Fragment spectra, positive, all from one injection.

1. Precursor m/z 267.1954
55.0551	7	C4H7+
57.0344	3
67.0550	12	C5H7+
69.0706	8	C5H9+
79.0549	5	C6H7+
81.0705	14	C6H9+
83.0862	8	C6H11+
85.0654	2
91.0548	3
93.0704	9	C7H9+
95.0860	15	C7H11+
97.0655	3
97.1015	2
99.0445	41	C5H7O2+
105.0702	3
107.0859	6	C8H11+
109.0652	3
109.1014	7	C8H13+
111.0810	5	C7H11O+
121.1016	4	C9H13+
123.1172	3
133.1011	3
149.1324	3
189.1639	2
225.1848	100	C14H25O2+ (C2H2O lost)
243.1951	5
249.1849	7	C16H25O2+ (H2O lost)
267.1961	3	C16H27O3+ precursor
-> The ion is C16H27O3+. CE 27.5.

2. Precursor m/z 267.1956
55.0550	27	C4H7+
67.0551	92	C5H7+
69.0707	29	C5H9+
71.0500	86	C4H7O+
71.0863	27	C5H11+
72.0815	15
79.0550	100	C6H7+
81.0706	87	C6H9+
83.0861	15	C6H11+
91.0548	73	C7H7+
93.0704	100	C7H9+
95.0498	20	C6H7O+
95.0861	47	C7H11+
97.0653	29	C6H9O+
99.0810	25	C6H11O+
105.0703	42	C8H9+
107.0860	57	C8H11+
109.1015	18	C8H13+
111.0809	24	C7H11O+
117.0703	28	C9H9+
119.0859	31	C9H11+
121.1015	66	C9H13+
131.0856	25	C10H11+
133.1014	32	C10H13+
135.1172	17	C10H15+
151.1119	27	C10H15O+
235.1693	34	C15H23O2+ (CH4O lost)
267.1957	32	C16H27O3+ precursor
-> The ion is C16H27O3+. CE 27.5.

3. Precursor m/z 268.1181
91.0550	1	C7H7+
117.0577	1
118.0655	3	C8H8N+
120.0809	1
134.0972	1
136.0754	1
144.0807	1	C10H10N+
146.0601	11	C9H8NO+
164.0704	2	C9H10NO2+
178.0863	16	C10H12NO2+ (C3H6O3 lost)
180.0658	2	C9H10NO3+ (C4H8O2 lost)
190.0864	1	C11H12NO2+ (C2H6O3 lost)
196.0970	6	C10H14NO3+ (C3H4O2 lost)
204.1023	1
208.0973	1	C11H14NO3+ (C2H4O2 lost)
218.0813	4	C12H12NO3+ (CH6O2 lost)
222.1125	1	C12H16NO3+ (CH2O2 lost)
223.1208	1
236.0918	5	C12H14NO4+ (CH4O lost)
238.0711	1
250.1075	21	C13H16NO4+ (H2O lost)
251.1122	1
252.0873	1
253.0947	1
268.1179	100	C13H18NO5+ precursor
-> Likely formula C13H17NO5 ([M+H]+, ion C13H18NO5+). CE 27.5.

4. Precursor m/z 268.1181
164.0707	25	C9H10NO2+
166.0864	2
182.0812	3
194.0813	4
208.0969	100	C11H14NO3+ (C2H4O2 lost)
209.1045	19	C11H15NO3+•
226.1073	9	C11H16NO4+ (C2H2O lost)
268.1180	14	C13H18NO5+ precursor
-> The ion is C13H18NO5+. CE 27.5.

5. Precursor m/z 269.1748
55.0551	19	C4H7+
57.0344	40	C3H5O+
67.0550	78	C5H7+
69.0707	30	C5H9+
71.0500	5	C4H7O+
79.0549	42	C6H7+
81.0705	100	C6H9+
83.0498	11	C5H7O+
83.0862	18	C6H11+
85.0654	6	C5H9O+
91.0548	20	C7H7+
93.0704	74	C7H9+
95.0496	7	C6H7O+
95.0860	24	C7H11+
97.0653	16	C6H9O+
105.0703	8	C8H9+
107.0859	40	C8H11+
111.0807	9	C7H11O+
117.0701	8	C9H9+
121.1014	24	C9H13+
131.0856	10	C10H11+
133.1013	8	C10H13+
135.1168	11	C10H15+
149.1325	59	C11H17+
159.1169	22	C12H15+
177.1275	11	C12H17O+ (C3H8O3 lost)
195.1379	18	C12H19O2+ (C3H6O2 lost)
269.1747	62	C15H25O4+ precursor
-> The ion is C15H25O4+. CE 27.5.

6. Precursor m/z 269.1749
55.0551	20	C4H7+
57.0344	31	C3H5O+
67.0551	79	C5H7+
69.0707	28	C5H9+
71.0499	8	C4H7O+
79.0549	44	C6H7+
81.0706	100	C6H9+
83.0862	19	C6H11+
85.0654	7	C5H9O+
91.0548	26	C7H7+
93.0704	72	C7H9+
95.0498	10	C6H7O+
95.0861	29	C7H11+
97.0654	18	C6H9O+
105.0704	12	C8H9+
107.0860	35	C8H11+
109.1016	8	C8H13+
111.0807	10	C7H11O+
117.0702	13	C9H9+
121.1015	23	C9H13+
131.0856	15	C10H11+
133.1012	17	C10H13+
135.1168	14	C10H15+
149.1325	49	C11H17+
159.1170	32	C12H15+
177.1275	19	C12H17O+ (C3H8O3 lost)
195.1380	18	C12H19O2+ (C3H6O2 lost)
269.1747	75	C15H25O4+ precursor
-> The ion is C15H25O4+. CE 27.5.

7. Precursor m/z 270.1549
55.0551	7	C4H7+
57.0343	5	C3H5O+
61.0292	10	C2H5O2+
69.0343	14	C4H5O+
71.0499	2
73.0292	3
73.0656	61	C4H9O+
81.0342	4	C5H5O+
85.0291	100	C4H5O2+
91.0394	7	C3H7O3+
97.0289	20	C5H5O2+
99.0445	5	C5H7O2+
109.0288	9	C6H5O2+
127.0391	23	C6H7O3+
138.0553	3
145.0496	47	C6H9O4+
150.0917	3
151.0993	3
163.0602	18
217.1076	3
238.1077	2
247.0157	4
253.1286	4	C10H21O7+ (NH3 lost)
265.0287	4
-> Likely formula C10H20O7 ([M+NH4]+, ion C10H24NO7+). CE 27.5.
Chance of each structure for C10H20O7 [M+NH4]+: 2,3-Butanediol glucoside, CC(O)C(C)OC1OC(CO)C(O)C(O)C1O (0.08) | 2-(3-hydroxybutoxy)-6-(hydroxymethyl)oxane-3,4,5-triol, CC(O)CCOC1OC(CO)C(O)C(O)C1O (0.05) | other (0.87)

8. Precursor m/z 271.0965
91.0548	12	C7H7+
119.0493	8	C8H7O+
121.0651	5	C8H9O+
137.0598	7	C8H9O2+
141.0699	6	C11H9+
152.0620	6
153.0699	27	C12H9+
155.0857	15	C12H11+
165.0700	68	C13H9+
168.0570	9	C12H8O+•
169.0651	5	C12H9O+
181.0647	17	C13H9O+ (C3H6O3 lost)
182.0726	7	C13H10O+•
183.0805	35	C13H11O+ (C3H4O3 lost)
185.0599	5	C12H9O2+ (C4H6O2 lost)
193.0625	11
196.0515	7	C13H8O2+•
197.0600	5	C13H9O2+ (C3H6O2 lost)
207.0437	5
210.0676	5
211.0753	40	C14H11O2+ (C2H4O2 lost)
212.0828	6
221.0595	13	C15H9O2+ (CH6O2 lost)
225.0902	4
228.0780	5
239.0703	8	C15H11O3+ (CH4O lost)
243.1014	6	C15H15O3+ (CO lost)
271.0963	100	C16H15O4+ precursor
-> Likely formula C16H14O4 ([M+H]+, ion C16H15O4+). CE 27.5.
Chance of each structure for C16H14O4 [M+H]+: COc1cc(C=Cc2ccc(O)c(C=O)c2)ccc1O (0.09) | COc1cc(C=Cc2ccc(O)cc2)cc(C=O)c1O (in silico) (0.04) | other (0.87)

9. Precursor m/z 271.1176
91.0548	8	C7H7+
95.0497	3
105.0340	3
109.0652	4	C7H9O+
119.0493	3
135.0442	3
137.0597	3
149.0232	2
153.0698	4
165.0549	100	C9H9O3+
166.0583	2
181.0650	3
183.0803	4
207.0650	5	C11H11O4+ (C2H8O2 lost)
211.0754	5
239.0915	5	C12H15O5+ (CH4O lost)
-> Likely formula C13H18O6 ([M+H]+, ion C13H19O6+). CE 27.5.
Chance of each structure for C13H18O6 [M+H]+: CC=C1C(OC)OC=C(C(=O)OC)C1CC(=O)OC (0.38) | CCOC(=O)CC1C(C(=O)OC)=COC(C)C1C=O (0.04) | other (0.58)

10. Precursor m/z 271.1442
79.0548	3	C6H7+
81.0704	4	C6H9+
91.0548	5	C7H7+
108.0812	12	C7H10N+
119.0496	4	C8H7O+
153.0182	7
159.0805	12	C11H11O+
168.0809	4	C12H10N+
169.0886	4	C12H11N+•
182.0965	3	C13H12N+ (C3H7NO2 lost)
183.1042	5	C13H13N+•
196.0756	4	C13H10NO+ (C3H9NO lost)
197.0834	11	C13H11NO+•
198.1283	6	C14H16N+ (C2H3NO2 lost)
199.0870	7	C12H11N2O+ (C4H8O lost)
211.0989	16	C14H13NO+•
213.1026	13	C13H13N2O+ (C3H6O lost)
214.1097	4	C13H14N2O+•
215.1544	4	C14H19N2+ (C2O2 lost)
226.1228	32	C15H16NO+ (CH3NO lost)
227.1179	20	C14H15N2O+ (C2H4O lost)
228.1253	24	C14H16N2O+•
243.1497	22	C15H19N2O+ (CO lost)
253.1339	5	C16H17N2O+ (H2O lost)
254.2482	4
255.1127	18	C15H15N2O2+ (CH4 lost)
256.1205	27	C15H16N2O2+•
271.1440	100	C16H19N2O2+ precursor
-> Likely formula C16H18N2O2 ([M+H]+, ion C16H19N2O2+). CE 27.5.

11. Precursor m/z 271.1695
55.0551	4	C4H7+
57.0344	5	C3H5O+
67.0551	6	C5H7+
79.0549	6	C6H7+
81.0707	4	C6H9+
91.0548	6	C7H7+
93.0705	4
105.0702	4	C8H9+
117.0702	10	C9H9+
119.0857	5	C9H11+
129.0701	7	C10H9+
131.0856	6	C10H11+
135.0804	5	C9H11O+
143.0856	4	C11H11+
144.0571	8
145.1013	4	C11H13+
153.0186	4
157.0645	4
159.0805	100	C11H11O+
173.0959	7	C12H13O+ (C6H10O lost)
185.0961	8	C13H13O+ (C5H10O lost)
211.1132	4
215.1426	5	C15H19O+ (C3H4O lost)
241.0972	9
253.1587	10	C18H21O+ (H2O lost)
254.2483	4
256.1205	5
271.1696	87	C18H23O2+ precursor
-> The ion is C18H23O2+. CE 27.5.

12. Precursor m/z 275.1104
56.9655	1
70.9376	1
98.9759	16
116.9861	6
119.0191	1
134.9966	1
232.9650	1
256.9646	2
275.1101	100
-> No confident match or formula. CE 27.5.

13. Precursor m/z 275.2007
55.0551	9	C4H7+
67.0550	12	C5H7+
69.0706	8	C5H9+
79.0549	14	C6H7+
81.0705	11	C6H9+
83.0862	4	C6H11+
91.0548	26	C7H7+
93.0704	12	C7H9+
95.0860	8	C7H11+
105.0703	39	C8H9+
107.0859	11	C8H11+
109.1014	4	C8H13+
117.0701	6	C9H9+
119.0858	26	C9H11+
121.1014	5	C9H13+
131.0857	10	C10H11+
133.1013	26	C10H13+
135.1170	3	C10H15+
145.1011	10	C11H13+
147.1168	17	C11H15+
149.0960	5	C10H13O+
159.1170	7	C12H15+
161.1326	5	C12H17+
163.1118	3	C11H15O+
173.1324	4	C13H17+
239.1798	3	C18H23+ (2 H2O lost)
257.1902	8	C18H25O+ (H2O lost)
275.2005	100	C18H27O2+ precursor
-> The ion is C18H27O2+. Class: Fatty Acyls. CE 27.5.

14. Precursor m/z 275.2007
55.0551	11	C4H7+
67.0550	16	C5H7+
69.0707	9	C5H9+
79.0549	18	C6H7+
81.0706	21	C6H9+
91.0548	30	C7H7+
93.0704	16	C7H9+
95.0861	12	C7H11+
105.0703	41	C8H9+
107.0496	4	C7H7O+
107.0858	10	C8H11+
109.0653	5	C7H9O+
109.1016	5	C8H13+
117.0702	9	C9H9+
119.0858	26	C9H11+
121.1014	6	C9H13+
131.0857	11	C10H11+
133.1012	26	C10H13+
135.1170	4	C10H15+
145.1012	9	C11H13+
147.1169	16	C11H15+
149.0961	5	C10H13O+
159.1168	8	C12H15+
161.1325	5	C12H17+
173.1327	5	C13H17+
239.1793	5	C18H23+ (2 H2O lost)
257.1898	9	C18H25O+ (H2O lost)
275.2006	100	C18H27O2+ precursor
-> The ion is C18H27O2+. Class: Fatty Acyls. CE 27.5.

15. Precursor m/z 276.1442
67.0549	7	C5H7+
69.0340	6	C4H5O+
79.0549	19	C6H7+
95.0496	9	C6H7O+
107.0493	8	C7H7O+
109.0287	100	C6H5O2+
121.0649	6	C8H9O+
123.0442	5	C7H7O2+
123.8961	5
139.0389	10	C7H7O3+
139.0753	5	C8H11O2+
149.0597	12	C9H9O2+
151.0390	13	C8H7O3+
165.0549	32	C9H9O3+
177.0544	70	C10H9O3+ (C2H13NO3 lost)
195.0656	6	C10H11O4+ (C2H11NO2 lost)
209.0806	63	C11H13O4+ (CH9NO2 lost)
-> Likely formula C12H18O6 ([M+NH4]+, ion C12H22NO6+). CE 27.5.
Chance of each structure for C12H18O6 [M+NH4]+: COC(=O)C1=COC(O)C2C(C)OC(OC)CC12 (in silico) (0.08) | Murranolide A, COC(CC1(OC)C=CC(=O)O1)C1OC1C(C)O (0.05) | other (0.87)

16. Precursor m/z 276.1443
59.0500	4
69.0343	6	C4H5O+
79.0550	11	C6H7+
81.0342	2
81.0705	2
93.0703	3
95.0496	7	C6H7O+
97.0288	4
103.0547	2
107.0497	11	C7H7O+
109.0288	100	C6H5O2+
109.0654	3
121.0650	6	C8H9O+
123.0442	5	C7H7O2+
139.0390	9	C7H7O3+
139.0754	4	C8H11O2+
149.0598	8	C9H9O2+
151.0392	12	C8H7O3+
165.0547	34	C9H9O3+
167.0703	4
177.0547	64	C10H9O3+ (C2H13NO3 lost)
178.0577	2
195.0649	6	C10H11O4+ (C2H11NO2 lost)
209.0808	50	C11H13O4+ (CH9NO2 lost)
223.0972	4
-> Likely formula C12H18O6 ([M+NH4]+, ion C12H22NO6+). CE 27.5.
Chance of each structure for C12H18O6 [M+NH4]+: COC(=O)C1=COC(O)C2C(C)OC(OC)CC12 (in silico) (0.08) | Murranolide A, COC(CC1(OC)C=CC(=O)O1)C1OC1C(C)O (0.05) | other (0.87)

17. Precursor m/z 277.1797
55.0187	8	C3H3O+
55.0551	4	C4H7+
67.0551	5	C5H7+
69.0707	4
79.0549	8	C6H7+
81.0705	31	C6H9+
91.0548	3
93.0705	5	C7H9+
95.0860	5	C7H11+
105.0702	3
107.0858	4
109.0652	13	C7H9O+
109.1016	3
111.0444	13	C6H7O2+
119.0858	3
121.1014	4
125.0598	4
133.1012	4	C10H13+
135.1169	4	C10H15+
137.0597	100	C8H9O2+
147.1168	4	C11H15+
149.0961	3
161.0961	4	C11H13O+
175.1119	4
203.1797	5	C15H23+ (C2H2O3 lost)
231.1745	7	C16H23O+ (CH2O2 lost)
249.1848	5	C16H25O2+ (CO lost)
277.1798	9	C17H25O3+ precursor
-> The ion is C17H25O3+. CE 27.5.

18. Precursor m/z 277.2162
55.0187	7	C3H3O+
55.0551	16	C4H7+
67.0551	36	C5H7+
69.0707	15	C5H9+
71.0863	14	C5H11+
79.0549	38	C6H7+
81.0706	38	C6H9+
83.0862	9	C6H11+
91.0548	22	C7H7+
93.0704	52	C7H9+
95.0496	10	C6H7O+
95.0861	22	C7H11+
99.0809	12	C6H11O+
105.0703	15	C8H9+
107.0859	28	C8H11+
109.1016	10	C8H13+
111.0808	7	C7H11O+
119.0858	12	C9H11+
121.1014	19	C9H13+
133.1013	12	C10H13+
135.1169	19	C10H15+
147.1167	10	C11H15+
149.1325	12	C11H17+
151.1116	9	C10H15O+
161.1326	9	C12H17+
163.1118	12	C11H15O+
259.2060	13	C18H27O+ (H2O lost)
277.2162	100	C18H29O2+ precursor
-> The ion is C18H29O2+. CE 27.5.

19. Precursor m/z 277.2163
55.0188	5	C3H3O+
55.0551	24	C4H7+
57.0707	5	C4H9+
67.0551	39	C5H7+
69.0707	20	C5H9+
79.0549	69	C6H7+
81.0706	49	C6H9+
83.0862	12	C6H11+
91.0548	30	C7H7+
93.0704	100	C7H9+
95.0497	12	C6H7O+
95.0860	31	C7H11+
105.0703	20	C8H9+
107.0859	53	C8H11+
109.0652	6	C7H9O+
109.1016	15	C8H13+
119.0858	17	C9H11+
121.1015	39	C9H13+
131.0856	7	C10H11+
133.1013	13	C10H13+
135.1169	45	C10H15+
145.1012	5	C11H13+
147.1169	11	C11H15+
149.1325	23	C11H17+
161.1326	8	C12H17+
163.1480	7	C12H19+
259.2057	8	C18H27O+ (H2O lost)
277.2162	99	C18H29O2+ precursor
-> The ion is C18H29O2+. CE 27.5.

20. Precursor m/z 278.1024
85.0290	1
117.0574	1
118.0654	14	C8H8N+
144.0805	1
145.0886	1
146.0600	7	C9H8NO+
148.0755	1
148.1120	3	C10H14N+
149.0234	5	C8H5O3+
174.0549	2	C10H8NO2+
190.0862	38	C11H12NO2+ (C3H4O3 lost)
191.0901	1
206.0814	3	C11H12NO3+ (C3H4O2 lost)
218.0811	10	C12H12NO3+ (C2H4O2 lost)
220.0969	4	C12H14NO3+ (C2H2O2 lost)
246.0762	7	C13H12NO4+ (CH4O lost)
248.0914	3	C13H14NO4+ (CH2O lost)
250.1073	1
278.1023	100	C14H16NO5+ precursor
-> Likely formula C14H15NO5 ([M+H]+, ion C14H16NO5+). CE 27.5.

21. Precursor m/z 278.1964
55.0551	11	C4H7+
56.0503	12
57.0706	28	C4H9+
58.0659	20
67.0551	12	C5H7+
69.0707	18	C5H9+
69.8890	13
71.0498	13	C4H7O+
74.0607	9
79.0547	15	C6H7+
81.0342	22	C5H5O+
81.0706	17	C6H9+
83.0496	11	C5H7O+
86.0605	12
88.0764	63
91.0544	14	C7H7+
93.0704	17	C7H9+
105.0701	14	C8H9+
107.0854	15	C8H11+
119.0865	10	C9H11+
132.1020	15
133.1010	9	C10H13+
149.0234	81
175.1120	17	C12H15O+
186.1852	100	C11H24NO+ (C2H4O4 lost)
193.1228	23	C12H17O2+ (CH11NO3 lost)
211.1329	82	C12H19O3+ (CH9NO2 lost)
230.2115	34
-> The ion is C13H28NO5+. CE 27.5.

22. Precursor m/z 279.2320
55.0551	8	C4H7+
57.0707	4
65.0393	3
67.0550	100	C5H7+
69.0707	8	C5H9+
79.0549	12	C6H7+
81.0706	96	C6H9+
83.0862	6	C6H11+
91.0548	4
93.0705	11	C7H9+
95.0861	76	C7H11+
104.9927	5
107.0859	8	C8H11+
109.1015	26	C8H13+
121.1015	6	C9H13+
123.1171	16	C9H15+
131.0857	5	C10H11+
135.1168	5	C10H15+
137.1326	11	C10H17+
149.0234	23
149.1324	3
151.1479	4
159.1173	3
173.1324	6
195.1376	3
209.1531	4
223.1693	3
279.2318	27	C18H31O2+ precursor
-> The ion is C18H31O2+. Class: Fatty Acyls. CE 27.5.
